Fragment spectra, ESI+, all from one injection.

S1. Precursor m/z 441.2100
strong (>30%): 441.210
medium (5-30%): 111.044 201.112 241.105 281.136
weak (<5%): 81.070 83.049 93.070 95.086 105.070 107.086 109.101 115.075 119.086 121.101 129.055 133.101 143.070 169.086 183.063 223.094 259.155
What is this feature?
C20H34NaO9+; most likely C20H34O9 as [M+Na]+. No structure assigned. It comes off at 511 s.
Fragment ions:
81.070 = C6H9+
83.049 = C5H7O+
93.070 = C7H9+
95.086 = C7H11+
105.070 = C8H9+
107.086 = C8H11+
109.101 = C8H13+
111.044 = C6H7O2+
115.075 = C6H11O2+
119.086 = C9H11+
121.101 = C9H13+
129.055 = C6H9O3+
133.101 = C10H13+
143.070 = C7H11O3+
169.086 = C9H13O3+
183.063 = C7H12NaO4+
201.112 = C10H17O4+
223.094 = C10H16NaO4+
241.105 = C10H18NaO5+
259.155 = C13H23O5+
281.136 = C13H22NaO5+
441.210 = C20H34NaO9+ precursor

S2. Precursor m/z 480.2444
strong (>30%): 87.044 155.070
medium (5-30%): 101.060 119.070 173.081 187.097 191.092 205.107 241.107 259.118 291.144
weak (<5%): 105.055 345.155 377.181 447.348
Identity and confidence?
C21H38NO11+; most likely C21H34O11 as [M+NH4]+. No structure assigned. It comes off at 511 s.
Fragment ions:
87.044 = C4H7O2+
101.060 = C5H9O2+
119.070 = C5H11O3+
155.070 = C8H11O3+
173.081 = C8H13O4+
187.097 = C9H15O4+
191.092 = C8H15O5+
205.107 = C9H17O5+
241.107 = C12H17O5+
259.118 = C12H19O6+
291.144 = C13H23O7+
377.181 = C17H29O9+
Candidates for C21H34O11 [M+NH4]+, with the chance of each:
COC(=O)CC(C)OC(=O)CC(C)OC(=O)CC(C)OC(=O)CC(C)OC(=O)CC(C)O (in silico) (0.18)
something else (0.82)

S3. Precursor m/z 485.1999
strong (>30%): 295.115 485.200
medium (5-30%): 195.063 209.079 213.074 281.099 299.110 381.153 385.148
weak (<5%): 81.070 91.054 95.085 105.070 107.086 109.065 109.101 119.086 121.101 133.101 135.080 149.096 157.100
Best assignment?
C21H34NaO11+; most likely C21H34O11 as [M+Na]+. No structure assigned. Likely class: Carboxylic acids and derivatives. It comes off at 512 s.
Fragment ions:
81.070 = C6H9+
95.085 = C7H11+
107.086 = C8H11+
119.086 = C9H11+
121.101 = C9H13+
133.101 = C10H13+
157.100 = C12H13+
195.063 = C8H12NaO4+
209.079 = C9H14NaO4+
213.074 = C8H14NaO5+
281.099 = C12H18NaO6+
295.115 = C13H20NaO6+
299.110 = C12H20NaO7+
381.153 = C17H26NaO8+
385.148 = C16H26NaO9+
485.200 = C21H34NaO11+ precursor
Candidates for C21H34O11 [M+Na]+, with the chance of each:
COC(=O)CC(C)OC(=O)CC(C)OC(=O)CC(C)OC(=O)CC(C)OC(=O)CC(C)O (in silico) (0.23)
something else (0.77)

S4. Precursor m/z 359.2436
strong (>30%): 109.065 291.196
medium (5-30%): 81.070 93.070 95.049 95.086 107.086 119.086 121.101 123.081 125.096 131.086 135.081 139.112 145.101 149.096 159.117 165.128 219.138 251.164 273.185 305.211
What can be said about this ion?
C19H35O6+; most likely C19H34O6 as [M+H]+. No structure assigned. It comes off at 513 s.
Fragment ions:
81.070 = C6H9+
93.070 = C7H9+
95.049 = C6H7O+
95.086 = C7H11+
107.086 = C8H11+
109.065 = C7H9O+
119.086 = C9H11+
121.101 = C9H13+
123.081 = C8H11O+
125.096 = C8H13O+
131.086 = C10H11+
135.081 = C9H11O+
139.112 = C9H15O+
145.101 = C11H13+
149.096 = C10H13O+
159.117 = C12H15+
165.128 = C11H17O+
273.185 = C18H25O2+ (CH10O4 lost)
291.196 = C18H27O3+ (CH8O3 lost)
305.211 = C19H29O3+ (3 H2O lost)

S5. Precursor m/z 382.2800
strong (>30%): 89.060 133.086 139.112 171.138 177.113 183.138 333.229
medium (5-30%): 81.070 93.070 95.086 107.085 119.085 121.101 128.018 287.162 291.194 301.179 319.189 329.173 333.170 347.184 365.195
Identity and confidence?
C18H40NO7+; most likely C18H36O7 as [M+NH4]+. No structure assigned. It comes off at 514 s.
Fragment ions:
81.070 = C6H9+
89.060 = C4H9O2+
93.070 = C7H9+
95.086 = C7H11+
107.085 = C8H11+
119.085 = C9H11+
121.101 = C9H13+
133.086 = C6H13O3+
139.112 = C9H15O+
171.138 = C10H19O2+
177.113 = C8H17O4+
183.138 = C11H19O2+

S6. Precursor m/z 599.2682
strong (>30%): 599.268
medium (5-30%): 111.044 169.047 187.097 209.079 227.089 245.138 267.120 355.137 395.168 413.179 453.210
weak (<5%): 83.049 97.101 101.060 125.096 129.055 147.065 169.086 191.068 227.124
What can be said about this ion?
C27H44NaO13+; most likely C27H44O13 as [M+Na]+. No structure assigned. It comes off at 518 s.
Fragment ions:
83.049 = C5H7O+
97.101 = C7H13+
101.060 = C5H9O2+
111.044 = C6H7O2+
125.096 = C8H13O+
129.055 = C6H9O3+
169.047 = C6H10NaO4+
169.086 = C9H13O3+
187.097 = C9H15O4+
191.068 = C9H12NaO3+
209.079 = C9H14NaO4+
227.089 = C9H16NaO5+
245.138 = C12H21O5+
267.120 = C12H20NaO5+
355.137 = C15H24NaO8+
395.168 = C18H28NaO8+
413.179 = C18H30NaO9+
453.210 = C21H34NaO9+
599.268 = C27H44NaO13+ precursor

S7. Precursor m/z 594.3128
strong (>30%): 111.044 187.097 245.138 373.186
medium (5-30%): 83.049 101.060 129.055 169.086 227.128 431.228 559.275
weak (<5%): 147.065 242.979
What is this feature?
C27H48NO13+; most likely C27H44O13 as [M+NH4]+. No structure assigned. It comes off at 518 s.
Fragment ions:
83.049 = C5H7O+
101.060 = C5H9O2+
111.044 = C6H7O2+
129.055 = C6H9O3+
147.065 = C6H11O4+
169.086 = C9H13O3+
187.097 = C9H15O4+
227.128 = C12H19O4+
245.138 = C12H21O5+
373.186 = C18H29O8+
431.228 = C21H35O9+
559.275 = C27H43O12+ (H2O + NH3 lost)

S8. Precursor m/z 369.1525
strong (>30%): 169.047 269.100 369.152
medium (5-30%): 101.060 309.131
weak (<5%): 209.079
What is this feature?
C16H26NaO8+; most likely C16H26O8 as [M+Na]+. No structure assigned. It comes off at 518 s.
Fragment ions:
101.060 = C5H9O2+
169.047 = C6H10NaO4+
269.100 = C11H18NaO6+
309.131 = C14H22NaO6+ (C2H4O2 lost)
369.152 = C16H26NaO8+ precursor
Candidates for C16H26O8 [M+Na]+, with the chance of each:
CC(=O)OCC(C)OC(=O)CCCCC(=O)OC(C)COC(C)=O (in silico) (0.07)
CC(=O)OC(C)COC(=O)CCCCC(=O)OCC(C)OC(C)=O (in silico) (0.05)
something else (0.88)

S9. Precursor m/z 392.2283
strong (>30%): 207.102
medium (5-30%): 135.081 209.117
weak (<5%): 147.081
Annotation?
Best ion formula, uncertain: C18H34NO8+. Another ion of the same compound would help confirm this. It comes off at 519 s.
Fragment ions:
135.081 = C9H11O+
147.081 = C10H11O+
207.102 = C12H15O3+
209.117 = C12H17O3+

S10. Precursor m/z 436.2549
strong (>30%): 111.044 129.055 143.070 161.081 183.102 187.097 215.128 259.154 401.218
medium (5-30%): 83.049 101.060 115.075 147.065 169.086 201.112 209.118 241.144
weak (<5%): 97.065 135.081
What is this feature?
C20H38NO9+; most likely C20H34O9 as [M+NH4]+. No structure assigned. It comes off at 522 s.
Fragment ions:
83.049 = C5H7O+
101.060 = C5H9O2+
111.044 = C6H7O2+
115.075 = C6H11O2+
129.055 = C6H9O3+
135.081 = C9H11O+
143.070 = C7H11O3+
147.065 = C6H11O4+
161.081 = C7H13O4+
169.086 = C9H13O3+
183.102 = C10H15O3+
187.097 = C9H15O4+
201.112 = C10H17O4+
209.118 = C12H17O3+
215.128 = C11H19O4+
241.144 = C13H21O4+
259.154 = C13H23O5+
401.218 = C20H33O8+ (H2O + NH3 lost)

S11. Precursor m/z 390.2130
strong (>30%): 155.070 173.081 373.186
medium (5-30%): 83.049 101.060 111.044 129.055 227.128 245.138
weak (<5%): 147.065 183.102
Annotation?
C18H32NO8+; most likely C18H28O8 as [M+NH4]+. No structure assigned. It comes off at 523 s.
Fragment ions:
83.049 = C5H7O+
101.060 = C5H9O2+
111.044 = C6H7O2+
129.055 = C6H9O3+
147.065 = C6H11O4+
155.070 = C8H11O3+
173.081 = C8H13O4+
227.128 = C12H19O4+
245.138 = C12H21O5+
373.186 = C18H29O8+ (NH3 lost)
Candidates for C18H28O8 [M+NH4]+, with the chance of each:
O=C1CCCCC(=O)OCCOC(=O)CCCCC(=O)OCCCCO1 (in silico) (0.11)
something else (0.89)

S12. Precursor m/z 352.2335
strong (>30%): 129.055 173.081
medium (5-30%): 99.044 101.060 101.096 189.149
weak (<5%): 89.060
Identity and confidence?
C16H34NO7+; most likely C16H30O7 as [M+NH4]+. No structure assigned. It comes off at 524 s.
Fragment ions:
99.044 = C5H7O2+
101.060 = C5H9O2+
101.096 = C6H13O+
129.055 = C6H9O3+
173.081 = C8H13O4+
189.149 = C10H21O3+
Candidates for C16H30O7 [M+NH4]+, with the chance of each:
CCCCOCCOCCOCCOC(=O)CCCC(=O)OC (in silico) (0.18)
something else (0.82)

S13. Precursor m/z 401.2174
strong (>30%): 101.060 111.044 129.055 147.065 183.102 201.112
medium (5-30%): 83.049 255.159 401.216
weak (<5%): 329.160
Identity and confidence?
The ion is C20H33O8+. It comes off at 525 s.
Fragment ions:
83.049 = C5H7O+
101.060 = C5H9O2+
111.044 = C6H7O2+
129.055 = C6H9O3+
147.065 = C6H11O4+
183.102 = C10H15O3+
201.112 = C10H17O4+
255.159 = C14H23O4+
329.160 = C16H25O7+ (C4H8O lost)
401.216 = C20H33O8+ precursor

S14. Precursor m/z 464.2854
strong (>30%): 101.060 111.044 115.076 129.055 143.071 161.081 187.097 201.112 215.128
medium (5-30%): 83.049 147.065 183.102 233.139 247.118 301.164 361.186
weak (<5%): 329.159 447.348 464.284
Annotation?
C22H42NO9+; most likely C22H38O9 as [M+NH4]+. No structure assigned. It comes off at 525 s.
Fragment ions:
83.049 = C5H7O+
101.060 = C5H9O2+
111.044 = C6H7O2+
115.076 = C6H11O2+
129.055 = C6H9O3+
143.071 = C7H11O3+
147.065 = C6H11O4+
161.081 = C7H13O4+
183.102 = C10H15O3+
187.097 = C9H15O4+
201.112 = C10H17O4+
215.128 = C11H19O4+
233.139 = C11H21O5+
247.118 = C11H19O6+
301.164 = C15H25O6+
361.186 = C17H29O8+
464.284 = C22H42NO9+ precursor

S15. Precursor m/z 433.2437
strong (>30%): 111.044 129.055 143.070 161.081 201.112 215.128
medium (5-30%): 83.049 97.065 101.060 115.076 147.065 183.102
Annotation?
C21H37O9+; most likely C21H36O9 as [M+H]+. No structure assigned. It comes off at 526 s.
Fragment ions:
83.049 = C5H7O+
97.065 = C6H9O+
101.060 = C5H9O2+
111.044 = C6H7O2+
115.076 = C6H11O2+
129.055 = C6H9O3+
143.070 = C7H11O3+
147.065 = C6H11O4+
161.081 = C7H13O4+
183.102 = C10H15O3+
201.112 = C10H17O4+
215.128 = C11H19O4+

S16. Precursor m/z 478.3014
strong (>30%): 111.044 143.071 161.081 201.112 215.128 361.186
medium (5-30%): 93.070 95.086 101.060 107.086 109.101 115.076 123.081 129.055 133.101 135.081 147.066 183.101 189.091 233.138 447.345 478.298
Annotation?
C23H44NO9+; most likely C23H40O9 as [M+NH4]+. No structure assigned. It comes off at 526 s.
Fragment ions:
93.070 = C7H9+
95.086 = C7H11+
101.060 = C5H9O2+
107.086 = C8H11+
109.101 = C8H13+
111.044 = C6H7O2+
115.076 = C6H11O2+
123.081 = C8H11O+
129.055 = C6H9O3+
133.101 = C10H13+
135.081 = C9H11O+
143.071 = C7H11O3+
147.066 = C6H11O4+
161.081 = C7H13O4+
183.101 = C10H15O3+
189.091 = C12H13O2+
201.112 = C10H17O4+
215.128 = C11H19O4+
233.138 = C11H21O5+
361.186 = C17H29O8+
478.298 = C23H44NO9+ precursor

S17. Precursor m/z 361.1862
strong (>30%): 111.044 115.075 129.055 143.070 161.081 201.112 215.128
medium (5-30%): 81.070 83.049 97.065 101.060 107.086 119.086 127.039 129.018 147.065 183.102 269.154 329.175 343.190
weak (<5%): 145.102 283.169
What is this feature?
The ion is C17H29O8+. Possibly formed in the source. It comes off at 526 s.
Fragment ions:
81.070 = C6H9+
83.049 = C5H7O+
97.065 = C6H9O+
101.060 = C5H9O2+
107.086 = C8H11+
111.044 = C6H7O2+
115.075 = C6H11O2+
119.086 = C9H11+
127.039 = C6H7O3+
129.018 = C5H5O4+
129.055 = C6H9O3+
143.070 = C7H11O3+
145.102 = C11H13+
147.065 = C6H11O4+
161.081 = C7H13O4+
183.102 = C10H15O3+
201.112 = C10H17O4+
215.128 = C11H19O4+

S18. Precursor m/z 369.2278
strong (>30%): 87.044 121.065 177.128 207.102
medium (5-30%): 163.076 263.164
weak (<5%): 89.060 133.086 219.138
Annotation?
The ion is C20H33O6+. It comes off at 528 s.
Fragment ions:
87.044 = C4H7O2+
89.060 = C4H9O2+
121.065 = C8H9O+
163.076 = C10H11O2+
177.128 = C12H17O+
207.102 = C12H15O3+
263.164 = C16H23O3+

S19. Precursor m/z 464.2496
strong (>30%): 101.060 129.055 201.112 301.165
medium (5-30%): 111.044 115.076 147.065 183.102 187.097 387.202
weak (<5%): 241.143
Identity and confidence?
C21H38NO10+; most likely C21H34O10 as [M+NH4]+. No structure assigned. Likely class: Carboxylic acids and derivatives. It comes off at 530 s.
Fragment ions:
101.060 = C5H9O2+
111.044 = C6H7O2+
115.076 = C6H11O2+
129.055 = C6H9O3+
147.065 = C6H11O4+
183.102 = C10H15O3+
187.097 = C9H15O4+
201.112 = C10H17O4+
241.143 = C13H21O4+
301.165 = C15H25O6+
387.202 = C19H31O8+ (C2H7NO2 lost)

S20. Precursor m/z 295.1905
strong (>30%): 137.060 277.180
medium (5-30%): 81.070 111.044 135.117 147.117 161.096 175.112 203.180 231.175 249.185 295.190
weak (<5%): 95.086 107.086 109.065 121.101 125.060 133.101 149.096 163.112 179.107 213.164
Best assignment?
C17H27O4+; most likely C17H26O4 as [M+H]+. No structure assigned. It comes off at 533 s.
Fragment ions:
81.070 = C6H9+
95.086 = C7H11+
109.065 = C7H9O+
111.044 = C6H7O2+
135.117 = C10H15+
137.060 = C8H9O2+
147.117 = C11H15+
149.096 = C10H13O+
161.096 = C11H13O+
163.112 = C11H15O+
175.112 = C12H15O+
203.180 = C15H23+ (C2H4O4 lost)
213.164 = C16H21+ (CH6O4 lost)
231.175 = C16H23O+ (CH2O2 + H2O lost)
249.185 = C16H25O2+ (CH2O2 lost)
277.180 = C17H25O3+ (H2O lost)
295.190 = C17H27O4+ precursor

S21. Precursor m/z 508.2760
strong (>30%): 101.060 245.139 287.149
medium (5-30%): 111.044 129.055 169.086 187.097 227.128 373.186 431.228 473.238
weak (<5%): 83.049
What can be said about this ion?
C23H42NO11+; most likely C23H38O11 as [M+NH4]+. No structure assigned. It comes off at 534 s.
Fragment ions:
83.049 = C5H7O+
101.060 = C5H9O2+
111.044 = C6H7O2+
129.055 = C6H9O3+
169.086 = C9H13O3+
187.097 = C9H15O4+
227.128 = C12H19O4+
245.139 = C12H21O5+
287.149 = C14H23O6+
373.186 = C18H29O8+
431.228 = C21H35O9+ (C2H7NO2 lost)
473.238 = C23H37O10+ (H2O + NH3 lost)

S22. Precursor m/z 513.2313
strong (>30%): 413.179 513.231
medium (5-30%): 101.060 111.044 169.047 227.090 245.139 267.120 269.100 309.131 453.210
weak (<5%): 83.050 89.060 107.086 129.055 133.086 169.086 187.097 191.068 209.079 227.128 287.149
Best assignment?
C23H38NaO11+; most likely C23H38O11 as [M+Na]+. No structure assigned. It comes off at 534 s.
Fragment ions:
89.060 = C4H9O2+
101.060 = C5H9O2+
111.044 = C6H7O2+
129.055 = C6H9O3+
169.047 = C6H10NaO4+
169.086 = C9H13O3+
187.097 = C9H15O4+
191.068 = C9H12NaO3+
209.079 = C9H14NaO4+
227.090 = C9H16NaO5+
227.128 = C12H19O4+
245.139 = C12H21O5+
267.120 = C12H20NaO5+
269.100 = C11H18NaO6+
287.149 = C14H23O6+
309.131 = C14H22NaO6+
413.179 = C18H30NaO9+
453.210 = C21H34NaO9+ (C2H4O2 lost)
513.231 = C23H38NaO11+ precursor

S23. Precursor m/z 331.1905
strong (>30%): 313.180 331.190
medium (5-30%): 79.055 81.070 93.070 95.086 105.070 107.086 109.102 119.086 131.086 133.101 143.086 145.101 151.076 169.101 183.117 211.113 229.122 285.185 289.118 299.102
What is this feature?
The ion is C20H27O4+. It comes off at 539 s.
Fragment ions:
79.055 = C6H7+
81.070 = C6H9+
93.070 = C7H9+
95.086 = C7H11+
105.070 = C8H9+
107.086 = C8H11+
109.102 = C8H13+
119.086 = C9H11+
131.086 = C10H11+
133.101 = C10H13+
143.086 = C11H11+
145.101 = C11H13+
151.076 = C9H11O2+
169.101 = C13H13+
183.117 = C14H15+
211.113 = C15H15O+
229.122 = C15H17O2+
285.185 = C19H25O2+ (CH2O2 lost)
313.180 = C20H25O3+ (H2O lost)
331.190 = C20H27O4+ precursor

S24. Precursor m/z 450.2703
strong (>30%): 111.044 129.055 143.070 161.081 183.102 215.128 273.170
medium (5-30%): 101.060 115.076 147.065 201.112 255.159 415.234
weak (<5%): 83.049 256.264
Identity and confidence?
C21H40NO9+; most likely C21H36O9 as [M+NH4]+. No structure assigned. It comes off at 539 s.
Fragment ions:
83.049 = C5H7O+
101.060 = C5H9O2+
111.044 = C6H7O2+
115.076 = C6H11O2+
129.055 = C6H9O3+
143.070 = C7H11O3+
147.065 = C6H11O4+
161.081 = C7H13O4+
183.102 = C10H15O3+
201.112 = C10H17O4+
215.128 = C11H19O4+
255.159 = C14H23O4+
273.170 = C14H25O5+
415.234 = C21H35O8+ (H2O + NH3 lost)

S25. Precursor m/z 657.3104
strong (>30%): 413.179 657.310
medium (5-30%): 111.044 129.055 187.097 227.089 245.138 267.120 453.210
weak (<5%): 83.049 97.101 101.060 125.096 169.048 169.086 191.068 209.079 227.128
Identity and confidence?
C30H50NaO14+; most likely C30H50O14 as [M+Na]+. No structure assigned. It comes off at 542 s.
Fragment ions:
83.049 = C5H7O+
97.101 = C7H13+
101.060 = C5H9O2+
111.044 = C6H7O2+
125.096 = C8H13O+
129.055 = C6H9O3+
169.086 = C9H13O3+
187.097 = C9H15O4+
209.079 = C9H14NaO4+
227.089 = C9H16NaO5+
227.128 = C12H19O4+
245.138 = C12H21O5+
267.120 = C12H20NaO5+
413.179 = C18H30NaO9+
453.210 = C21H34NaO9+
657.310 = C30H50NaO14+ precursor

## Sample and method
Source given for the study: environmental samples
Mass spectrometer: Q Exactive
Run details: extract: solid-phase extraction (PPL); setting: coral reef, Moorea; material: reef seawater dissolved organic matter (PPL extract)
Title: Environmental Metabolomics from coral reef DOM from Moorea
